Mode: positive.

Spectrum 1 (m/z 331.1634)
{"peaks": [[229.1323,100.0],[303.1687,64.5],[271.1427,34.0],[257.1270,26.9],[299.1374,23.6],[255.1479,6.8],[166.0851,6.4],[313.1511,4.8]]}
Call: Peaks explained: 303.1687 C17H23N2O3+, 299.1374 C17H19N2O3+, 271.1427 C16H19N2O2+, 257.1270 C15H17N2O2+, 255.1479 C16H19N2O+, 229.1323 C14H17N2O+. Likely formula C18H22N2O4 ([M+H]+, ion C18H23N2O4+). (p = 0.87). Elutes at 411 s.
Ranked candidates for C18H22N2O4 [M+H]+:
  CCC1=C(C)C(=O)NC1=Cc1[nH]c(C=O)c(CCC(=O)OC)c1C: 0.30
  CCC1=C(C)C(=Cc2[nH]c(C=O)c(CCC(=O)OC)c2C)NC1=O: 0.05
  other: 0.65

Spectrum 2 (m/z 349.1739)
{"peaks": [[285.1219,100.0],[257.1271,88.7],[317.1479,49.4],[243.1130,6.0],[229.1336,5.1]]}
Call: Likely formula C18H24N2O5 ([M+H]+, ion C18H25N2O5+). (p = 0.90). Elutes at 391 s.

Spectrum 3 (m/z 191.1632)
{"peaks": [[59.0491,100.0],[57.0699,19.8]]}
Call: Fragment formulas: 59.0491 C3H7O+, 57.0699 C4H9+. Likely formula C10H22O3 ([M+H]+, ion C10H23O3+). Class: Organooxygen compounds. (p = 0.93). Elutes at 397 s.
Ranked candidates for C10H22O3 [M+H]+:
  1-(1-butoxypropan-2-yloxy)propan-2-ol, CCCCOCC(C)OCC(C)O: 0.21
  3-(3-butoxypropoxy)propan-1-ol, CCCCOCCCOCCCO (in silico): 0.05
  2-(2-butoxypropoxy)propan-1-ol, CCCCOC(C)COC(C)CO: 0.04
  other: 0.70

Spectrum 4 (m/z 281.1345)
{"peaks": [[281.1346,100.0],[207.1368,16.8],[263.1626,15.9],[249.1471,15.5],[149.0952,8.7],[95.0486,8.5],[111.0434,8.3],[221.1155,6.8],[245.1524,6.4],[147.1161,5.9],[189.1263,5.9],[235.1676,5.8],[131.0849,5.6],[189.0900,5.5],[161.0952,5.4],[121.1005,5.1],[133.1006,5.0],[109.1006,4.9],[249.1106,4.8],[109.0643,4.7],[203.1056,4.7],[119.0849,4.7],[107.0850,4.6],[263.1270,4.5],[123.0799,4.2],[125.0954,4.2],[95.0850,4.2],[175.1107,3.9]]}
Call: The ion is C13H22NaO5+. This ion alone may not settle the call. (p = 0.98). Elutes at 421 s.

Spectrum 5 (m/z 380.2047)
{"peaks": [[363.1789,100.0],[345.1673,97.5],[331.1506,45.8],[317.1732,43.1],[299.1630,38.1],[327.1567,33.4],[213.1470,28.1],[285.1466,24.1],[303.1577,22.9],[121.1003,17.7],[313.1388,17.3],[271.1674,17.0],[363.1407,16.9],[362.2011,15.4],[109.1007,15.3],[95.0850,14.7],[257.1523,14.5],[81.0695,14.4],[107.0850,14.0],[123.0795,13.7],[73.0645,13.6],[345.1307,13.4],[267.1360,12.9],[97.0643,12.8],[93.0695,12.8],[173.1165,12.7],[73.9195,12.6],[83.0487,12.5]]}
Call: Assigned ions: 363.1789 C20H27O6+, 345.1673 C20H25O5+, 327.1567 C20H23O4+, 317.1732 C19H25O4+, 299.1630 C19H23O3+, 213.1470 C12H21O3+. Likely formula C20H26O6 ([M+NH4]+, ion C20H30NO6+). (p = 0.96). Elutes at 406 s.

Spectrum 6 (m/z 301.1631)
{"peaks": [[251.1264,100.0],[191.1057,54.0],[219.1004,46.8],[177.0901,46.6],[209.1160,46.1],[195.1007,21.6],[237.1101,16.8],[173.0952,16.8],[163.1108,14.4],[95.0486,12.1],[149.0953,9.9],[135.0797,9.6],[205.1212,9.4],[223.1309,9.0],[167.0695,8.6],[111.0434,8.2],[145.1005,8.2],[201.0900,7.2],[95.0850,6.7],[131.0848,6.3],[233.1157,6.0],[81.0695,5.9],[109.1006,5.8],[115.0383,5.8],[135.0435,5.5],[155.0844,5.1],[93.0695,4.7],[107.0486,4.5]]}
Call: Likely formula C15H24O6 ([M+H]+, ion C15H25O6+). (p = 0.98). Elutes at 411 s.

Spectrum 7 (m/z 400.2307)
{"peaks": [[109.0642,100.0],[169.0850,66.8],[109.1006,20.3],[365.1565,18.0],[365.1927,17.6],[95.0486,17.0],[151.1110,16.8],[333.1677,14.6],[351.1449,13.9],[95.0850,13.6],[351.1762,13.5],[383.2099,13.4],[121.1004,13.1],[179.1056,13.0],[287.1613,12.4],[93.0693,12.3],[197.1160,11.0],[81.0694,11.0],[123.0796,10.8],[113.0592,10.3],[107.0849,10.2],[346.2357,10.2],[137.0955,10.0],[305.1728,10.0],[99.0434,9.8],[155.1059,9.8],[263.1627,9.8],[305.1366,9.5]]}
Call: Assigned ions: 365.1927 C20H29O6+, 169.0850 C9H13O3+, 151.1110 C10H15O+, 109.1006 C8H13+, 109.0642 C7H9O+, 95.0486 C6H7O+. Likely formula C20H30O7 ([M+NH4]+, ion C20H34NO7+). (p = 0.96). Elutes at 454 s.

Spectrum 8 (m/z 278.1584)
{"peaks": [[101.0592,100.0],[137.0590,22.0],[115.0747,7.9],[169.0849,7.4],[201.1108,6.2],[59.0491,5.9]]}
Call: Assigned ions: 201.1108 C10H17O4+, 169.0849 C9H13O3+, 137.0590 C8H9O2+, 115.0747 C6H11O2+, 101.0592 C5H9O2+, 59.0491 C3H7O+. The ion is C12H24NO6+. (p = 0.99). Elutes at 409 s.

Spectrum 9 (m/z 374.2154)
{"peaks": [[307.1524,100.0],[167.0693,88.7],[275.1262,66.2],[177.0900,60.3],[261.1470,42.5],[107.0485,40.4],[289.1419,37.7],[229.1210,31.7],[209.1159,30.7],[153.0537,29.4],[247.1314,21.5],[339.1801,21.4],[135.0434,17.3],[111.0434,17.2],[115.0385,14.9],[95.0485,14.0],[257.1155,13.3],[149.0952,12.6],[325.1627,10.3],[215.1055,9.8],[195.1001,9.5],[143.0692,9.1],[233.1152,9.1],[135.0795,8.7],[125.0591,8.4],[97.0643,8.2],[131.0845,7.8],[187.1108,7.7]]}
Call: Likely formula C18H28O7 ([M+NH4]+, ion C18H32NO7+). (p = 0.98). Elutes at 424 s.

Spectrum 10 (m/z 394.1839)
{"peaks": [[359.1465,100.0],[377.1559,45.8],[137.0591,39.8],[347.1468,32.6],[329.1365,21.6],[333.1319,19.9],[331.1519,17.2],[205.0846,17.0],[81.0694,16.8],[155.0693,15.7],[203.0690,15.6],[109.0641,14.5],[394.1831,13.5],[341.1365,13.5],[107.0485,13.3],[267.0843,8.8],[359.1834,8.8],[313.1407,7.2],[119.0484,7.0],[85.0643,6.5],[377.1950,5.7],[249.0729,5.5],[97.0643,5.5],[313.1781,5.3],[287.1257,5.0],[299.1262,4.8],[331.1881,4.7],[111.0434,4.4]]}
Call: Likely formula C20H24O7 ([M+NH4]+, ion C20H28NO7+). (p = 0.98). Elutes at 397 s.

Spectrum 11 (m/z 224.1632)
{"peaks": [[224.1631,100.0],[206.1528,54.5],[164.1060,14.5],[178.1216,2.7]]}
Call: Likely formula C13H21NO2 ([M+H]+, ion C13H22NO2+). (p = 0.84). Elutes at 452 s.

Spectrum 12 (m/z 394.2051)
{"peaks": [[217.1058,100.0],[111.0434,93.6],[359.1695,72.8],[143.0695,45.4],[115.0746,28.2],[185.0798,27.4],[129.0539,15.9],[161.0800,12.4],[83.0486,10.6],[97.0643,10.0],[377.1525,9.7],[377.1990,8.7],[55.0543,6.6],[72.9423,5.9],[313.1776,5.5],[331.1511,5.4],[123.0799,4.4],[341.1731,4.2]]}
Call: Likely formula C17H28O9 ([M+NH4]+, ion C17H32NO9+). (p = 0.99). Elutes at 402 s.

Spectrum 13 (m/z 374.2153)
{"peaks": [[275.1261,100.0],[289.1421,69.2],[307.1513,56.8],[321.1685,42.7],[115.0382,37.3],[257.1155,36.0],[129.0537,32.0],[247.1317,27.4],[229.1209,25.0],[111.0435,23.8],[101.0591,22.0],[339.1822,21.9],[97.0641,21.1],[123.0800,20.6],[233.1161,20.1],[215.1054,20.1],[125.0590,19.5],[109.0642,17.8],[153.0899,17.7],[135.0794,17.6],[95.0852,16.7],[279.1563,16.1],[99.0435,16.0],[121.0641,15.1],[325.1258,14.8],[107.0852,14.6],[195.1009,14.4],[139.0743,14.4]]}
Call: Main product ions: 321.1685 C18H25O5+, 307.1513 C17H23O5+, 289.1421 C17H21O4+, 275.1261 C16H19O4+. Likely formula C18H28O7 ([M+NH4]+, ion C18H32NO7+). (p = 0.97). Elutes at 403 s.

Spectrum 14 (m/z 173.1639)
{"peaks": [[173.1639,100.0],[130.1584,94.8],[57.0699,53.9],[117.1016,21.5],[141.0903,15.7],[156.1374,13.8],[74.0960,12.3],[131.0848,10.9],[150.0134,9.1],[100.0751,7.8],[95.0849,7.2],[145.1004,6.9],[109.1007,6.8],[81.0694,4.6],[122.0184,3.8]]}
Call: Fragments: 156.1374 C9H18NO+, 130.1584 C8H20N+, 117.1016 C5H13N2O+, 57.0699 C4H9+. Likely formula C9H20N2O ([M+H]+, ion C9H21N2O+). (p = 0.97). Elutes at 412 s.
Ranked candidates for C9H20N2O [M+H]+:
  1,1-dibutylurea, CCCCN(CCCC)C(N)=O: 0.26
  other: 0.74

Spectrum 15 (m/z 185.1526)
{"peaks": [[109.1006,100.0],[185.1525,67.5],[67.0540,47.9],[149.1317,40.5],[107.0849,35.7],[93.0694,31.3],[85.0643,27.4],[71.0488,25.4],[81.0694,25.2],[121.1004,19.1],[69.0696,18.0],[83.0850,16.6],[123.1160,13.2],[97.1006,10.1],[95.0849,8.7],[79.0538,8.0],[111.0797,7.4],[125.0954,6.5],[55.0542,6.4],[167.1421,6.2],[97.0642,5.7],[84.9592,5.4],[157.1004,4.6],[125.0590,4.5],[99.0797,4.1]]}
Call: Fragment formulas: 149.1317 C11H17+, 109.1006 C8H13+, 107.0849 C8H11+, 93.0694 C7H9+, 85.0643 C5H9O+, 67.0540 C5H7+. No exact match. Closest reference: 3-hydroxy-4-decenoic acid, CCCCCC=CC(O)CC(=O)O ([M+H-H2O]+ 169.1223), shifted by +16.0313 (+CH4). Ion formula C11H21O2+. The scaffold is a hypothesis. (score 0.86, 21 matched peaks). Elutes at 419 s.

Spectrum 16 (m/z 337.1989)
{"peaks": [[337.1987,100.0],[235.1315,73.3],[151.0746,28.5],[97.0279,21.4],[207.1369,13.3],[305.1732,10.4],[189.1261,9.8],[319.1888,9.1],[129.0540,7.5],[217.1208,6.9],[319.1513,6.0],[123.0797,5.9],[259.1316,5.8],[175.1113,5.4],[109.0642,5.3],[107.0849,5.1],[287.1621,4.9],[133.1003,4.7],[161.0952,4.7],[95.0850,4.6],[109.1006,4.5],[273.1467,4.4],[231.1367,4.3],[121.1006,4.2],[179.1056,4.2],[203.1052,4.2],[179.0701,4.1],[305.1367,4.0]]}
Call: Assigned ions: 235.1315 C14H19O3+, 207.1369 C13H19O2+, 151.0746 C9H11O2+, 97.0279 C5H5O2+. The ion is C19H29O5+. (p = 1.00). Elutes at 435 s.

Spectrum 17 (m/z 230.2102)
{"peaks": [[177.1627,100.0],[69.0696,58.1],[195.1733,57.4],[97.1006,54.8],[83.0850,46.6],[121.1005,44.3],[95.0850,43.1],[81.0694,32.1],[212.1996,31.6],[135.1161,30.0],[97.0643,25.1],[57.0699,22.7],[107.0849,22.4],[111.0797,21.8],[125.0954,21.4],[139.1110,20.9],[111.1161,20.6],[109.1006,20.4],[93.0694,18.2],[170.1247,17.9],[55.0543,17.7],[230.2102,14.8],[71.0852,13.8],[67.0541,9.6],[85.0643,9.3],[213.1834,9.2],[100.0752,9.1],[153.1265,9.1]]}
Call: Assigned ions: 195.1733 C13H23O+, 177.1627 C13H21+, 97.1006 C7H13+, 69.0696 C5H9+. The ion is C13H28NO2+. Class: Fatty Acyls. (p = 0.99). Elutes at 428 s.

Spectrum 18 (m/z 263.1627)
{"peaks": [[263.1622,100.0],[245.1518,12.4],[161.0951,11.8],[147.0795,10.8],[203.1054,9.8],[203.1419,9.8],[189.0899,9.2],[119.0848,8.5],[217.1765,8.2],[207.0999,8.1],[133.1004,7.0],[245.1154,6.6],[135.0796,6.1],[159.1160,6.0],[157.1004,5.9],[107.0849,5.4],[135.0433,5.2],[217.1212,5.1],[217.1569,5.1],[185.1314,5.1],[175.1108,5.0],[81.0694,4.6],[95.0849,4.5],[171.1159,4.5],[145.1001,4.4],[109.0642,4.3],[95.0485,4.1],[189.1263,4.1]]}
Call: The ion is C16H23O3+. (p = 1.00). Elutes at 419 s.

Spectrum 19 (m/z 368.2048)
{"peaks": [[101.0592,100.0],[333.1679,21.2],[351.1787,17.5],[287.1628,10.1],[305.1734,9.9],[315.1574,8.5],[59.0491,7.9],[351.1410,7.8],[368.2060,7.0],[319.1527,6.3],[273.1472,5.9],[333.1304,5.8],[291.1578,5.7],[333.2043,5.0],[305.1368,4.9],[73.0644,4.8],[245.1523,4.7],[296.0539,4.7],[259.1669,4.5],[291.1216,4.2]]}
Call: Assigned ions: 351.1787 C19H27O6+, 333.1679 C19H25O5+, 287.1628 C18H23O3+, 101.0592 C5H9O2+. Likely formula C19H26O6 ([M+NH4]+, ion C19H30NO6+). (p = 0.91). Elutes at 407 s.

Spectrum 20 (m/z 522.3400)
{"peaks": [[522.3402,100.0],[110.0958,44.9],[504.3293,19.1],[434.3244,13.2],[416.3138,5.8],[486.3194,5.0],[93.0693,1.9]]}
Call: The ion is C29H48NO7+. (p = 0.99). Elutes at 400 s.

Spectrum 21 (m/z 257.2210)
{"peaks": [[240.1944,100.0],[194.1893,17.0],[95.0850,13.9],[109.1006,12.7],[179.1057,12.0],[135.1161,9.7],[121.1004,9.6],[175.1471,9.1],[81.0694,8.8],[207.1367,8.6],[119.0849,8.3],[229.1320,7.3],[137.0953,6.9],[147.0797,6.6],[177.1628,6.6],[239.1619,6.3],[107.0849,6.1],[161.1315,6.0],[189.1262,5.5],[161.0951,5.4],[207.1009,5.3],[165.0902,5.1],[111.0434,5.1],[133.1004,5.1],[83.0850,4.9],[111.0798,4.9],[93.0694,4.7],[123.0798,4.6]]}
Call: Assigned ions: 240.1944 C14H26NO2+, 194.1893 C13H24N+, 175.1471 C13H19+, 135.1161 C10H15+, 109.1006 C8H13+, 95.0850 C7H11+. Likely formula C14H28N2O2 ([M+H]+, ion C14H29N2O2+). (p = 0.73). Elutes at 391 s.
Ranked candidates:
  tetradecanediamide, NC(=O)CCCCCCCCCCCCC(N)=O as [M+H]+: 0.44
  13-cyanotridecanoic acid, N#CCCCCCCCCCCCCC(=O)O as [M+NH4]+: 0.07
  other: 0.49

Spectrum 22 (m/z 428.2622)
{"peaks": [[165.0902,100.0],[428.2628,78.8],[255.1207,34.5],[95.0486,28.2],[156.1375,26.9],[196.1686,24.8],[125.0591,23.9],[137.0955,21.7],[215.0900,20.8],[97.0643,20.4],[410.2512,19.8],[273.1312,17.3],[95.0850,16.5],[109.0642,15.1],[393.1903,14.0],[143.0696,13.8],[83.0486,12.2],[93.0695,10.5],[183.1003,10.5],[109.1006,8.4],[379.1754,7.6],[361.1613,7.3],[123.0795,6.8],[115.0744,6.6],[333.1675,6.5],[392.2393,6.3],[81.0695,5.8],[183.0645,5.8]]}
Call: Best ion formula, uncertain: C22H38NO7+. (p = 0.76). Elutes at 424 s.

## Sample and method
Source given for the study: environmental samples
Preparation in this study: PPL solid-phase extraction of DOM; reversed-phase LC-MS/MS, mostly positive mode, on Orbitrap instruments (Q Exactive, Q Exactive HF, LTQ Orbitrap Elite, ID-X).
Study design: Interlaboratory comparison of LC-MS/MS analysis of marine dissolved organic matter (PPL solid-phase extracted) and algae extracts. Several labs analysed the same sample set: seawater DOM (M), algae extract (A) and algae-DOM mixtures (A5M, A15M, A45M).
Material: algae extract 45% in marine DOM
Method: laboratory 30
Extract: PPL solid-phase extraction
Data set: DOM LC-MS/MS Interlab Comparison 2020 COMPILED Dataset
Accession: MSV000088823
